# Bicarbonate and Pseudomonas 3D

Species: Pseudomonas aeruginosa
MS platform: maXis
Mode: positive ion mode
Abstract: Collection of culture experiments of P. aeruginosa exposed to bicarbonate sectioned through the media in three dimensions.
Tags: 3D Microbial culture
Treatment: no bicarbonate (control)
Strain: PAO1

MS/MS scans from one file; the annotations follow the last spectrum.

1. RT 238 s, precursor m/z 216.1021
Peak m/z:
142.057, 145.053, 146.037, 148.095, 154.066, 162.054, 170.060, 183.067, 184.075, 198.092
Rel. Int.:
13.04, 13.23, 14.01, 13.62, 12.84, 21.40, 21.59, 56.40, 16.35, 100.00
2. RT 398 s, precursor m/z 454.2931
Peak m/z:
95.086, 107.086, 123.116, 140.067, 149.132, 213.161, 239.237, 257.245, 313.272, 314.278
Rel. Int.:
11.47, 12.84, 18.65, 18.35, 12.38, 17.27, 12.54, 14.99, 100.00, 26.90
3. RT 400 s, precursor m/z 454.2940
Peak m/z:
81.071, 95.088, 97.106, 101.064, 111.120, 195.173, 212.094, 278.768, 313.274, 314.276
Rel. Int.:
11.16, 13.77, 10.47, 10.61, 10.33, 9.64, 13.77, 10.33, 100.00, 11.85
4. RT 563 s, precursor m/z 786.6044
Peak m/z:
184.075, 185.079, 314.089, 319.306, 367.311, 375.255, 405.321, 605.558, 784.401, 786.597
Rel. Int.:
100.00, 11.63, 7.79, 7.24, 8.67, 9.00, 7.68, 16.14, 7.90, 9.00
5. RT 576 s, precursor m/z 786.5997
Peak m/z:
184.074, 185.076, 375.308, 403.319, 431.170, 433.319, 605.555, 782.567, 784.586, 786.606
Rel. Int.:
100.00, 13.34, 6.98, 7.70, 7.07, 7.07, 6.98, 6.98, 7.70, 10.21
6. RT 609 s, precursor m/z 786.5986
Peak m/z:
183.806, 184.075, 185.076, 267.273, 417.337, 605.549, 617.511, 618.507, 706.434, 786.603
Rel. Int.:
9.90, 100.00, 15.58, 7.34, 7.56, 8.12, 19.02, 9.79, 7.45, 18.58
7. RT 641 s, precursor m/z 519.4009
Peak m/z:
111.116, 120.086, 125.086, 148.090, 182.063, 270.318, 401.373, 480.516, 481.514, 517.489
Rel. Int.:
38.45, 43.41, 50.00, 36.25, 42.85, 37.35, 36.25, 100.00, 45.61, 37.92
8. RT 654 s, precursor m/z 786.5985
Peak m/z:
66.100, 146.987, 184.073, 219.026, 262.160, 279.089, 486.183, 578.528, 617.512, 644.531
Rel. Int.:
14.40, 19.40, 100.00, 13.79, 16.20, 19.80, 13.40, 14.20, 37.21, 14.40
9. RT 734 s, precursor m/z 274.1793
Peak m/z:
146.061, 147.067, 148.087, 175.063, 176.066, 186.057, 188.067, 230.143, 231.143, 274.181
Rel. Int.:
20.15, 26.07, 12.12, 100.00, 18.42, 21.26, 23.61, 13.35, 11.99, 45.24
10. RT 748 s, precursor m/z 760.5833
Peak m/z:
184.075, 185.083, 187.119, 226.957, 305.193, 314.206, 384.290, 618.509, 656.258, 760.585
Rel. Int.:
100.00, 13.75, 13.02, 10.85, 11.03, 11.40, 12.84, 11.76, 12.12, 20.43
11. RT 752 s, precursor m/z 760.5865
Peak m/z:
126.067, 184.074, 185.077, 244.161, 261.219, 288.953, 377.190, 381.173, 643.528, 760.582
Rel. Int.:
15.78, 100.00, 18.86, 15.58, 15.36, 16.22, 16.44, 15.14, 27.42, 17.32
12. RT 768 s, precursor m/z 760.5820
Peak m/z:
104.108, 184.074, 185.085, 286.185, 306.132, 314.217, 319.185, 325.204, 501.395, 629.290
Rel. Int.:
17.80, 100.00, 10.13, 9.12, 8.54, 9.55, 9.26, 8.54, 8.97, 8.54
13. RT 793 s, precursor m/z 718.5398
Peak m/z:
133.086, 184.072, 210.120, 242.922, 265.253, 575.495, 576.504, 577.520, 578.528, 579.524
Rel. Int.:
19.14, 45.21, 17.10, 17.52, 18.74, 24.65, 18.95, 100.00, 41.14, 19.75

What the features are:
1 (216.1021): C13H14NO2+; most likely C13H13NO2 as [M+H]+. No structure assigned.
Peak formulas, by exact mass: 146.037 C9H6O2+•; 162.054 C9H8NO2+ (C4H6 lost); 170.060 C11H8NO+ (C2H6O lost); 183.067 C12H9NO+•; 184.075 C12H10NO+ (CH4O lost); 198.092 C13H12NO+ (H2O lost)
2 (454.2931): Lipid: LPE 16:0 (C21H44NO7P, [M+H]+).
Peak formulas, by exact mass: 95.086 C7H11+; 107.086 C8H11+; 123.116 C9H15+; 149.132 C11H17+; 239.237 C16H31O+; 257.245 C16H33O2+; 313.272 C19H37O3+
3 (454.2940): lysophosphatidylethanolamine; LPE 16:0; C21H44NO7P; [M+H]+.
Peak formulas, by exact mass: 81.071 C6H9+; 195.173 C13H23O+; 313.274 C19H37O3+
4 (786.6044): Level 3: PC 36:2 | C44H84NO8P | [M+H]+.
Peak formulas, by exact mass: 184.075 C12H10NO+; 605.558 C36H78O4P+; 786.597 C44H85NO8P+ precursor
5 (786.5997): Ion formula C44H85NO8P+; adduct and structure open.
Peak formulas, by exact mass: 375.308 C21H43O5+; 403.319 C26H43O3+; 786.606 C44H85NO8P+ precursor
6 (786.5986): Ion formula C44H85NO8P+; adduct and structure open.
Peak formulas, by exact mass: 184.075 C12H10NO+; 417.337 C27H45O3+; 605.549 C39H73O4+; 617.511 C39H69O5+; 618.507 C38H68NO5+; 786.603 C44H85NO8P+ precursor
7 (519.4009): Unknown.
8 (786.5985): Lipid: PC 36:2 (C44H84NO8P, [M+H]+).
Peak formulas, by exact mass: 184.073 C5H15NO4P+; 219.026 C4H12O8P+; 262.160 C19H20N+; 578.528 C33H73NO4P+; 617.512 C39H69O5+; 644.531 C41H73O3P+•
9 (274.1793): C17H24NO2+; most likely C17H23NO2 as [M+H]+. No structure assigned.
Peak formulas, by exact mass: 146.061 C9H8NO+; 147.067 C9H9NO+•; 175.063 C10H9NO2+•; 274.181 C17H24NO2+ precursor
Candidates for C17H23NO2 [M+H]+, with the chance of each: 3-hydroxy-2-octyl-1H-quinolin-4-one, CCCCCCCCc1nc2ccccc2c(O)c1O (in silico): 8%; 1-hydroxy-2-octylquinolin-4-one, CCCCCCCCc1cc(=O)c2ccccc2n1O: 4%; not listed: 88%
10 (760.5833): [M+H]+ of PC 34:1, C42H82NO8P (rule-based lipid annotation).
Peak formulas, by exact mass: 184.075 C12H10NO+; 185.083 C12H11NO+•; 314.206 C13H33NO5P+; 384.290 C25H38NO2+; 760.585 C42H83NO8P+ precursor
11 (760.5865): [M+H]+ of PC 34:1, C42H82NO8P (rule-based lipid annotation).
Peak formulas, by exact mass: 643.528 C41H71O5+; 760.582 C42H83NO8P+ precursor
12 (760.5820): Level 3: PC 34:1 | C42H82NO8P | [M+H]+.
13 (718.5398): Ion formula C39H77NO8P+; adduct and structure open.
Peak formulas, by exact mass: 184.072 C5H15NO4P+; 265.253 C18H33O+; 577.520 C37H69O4+; 578.528 C33H73NO4P+
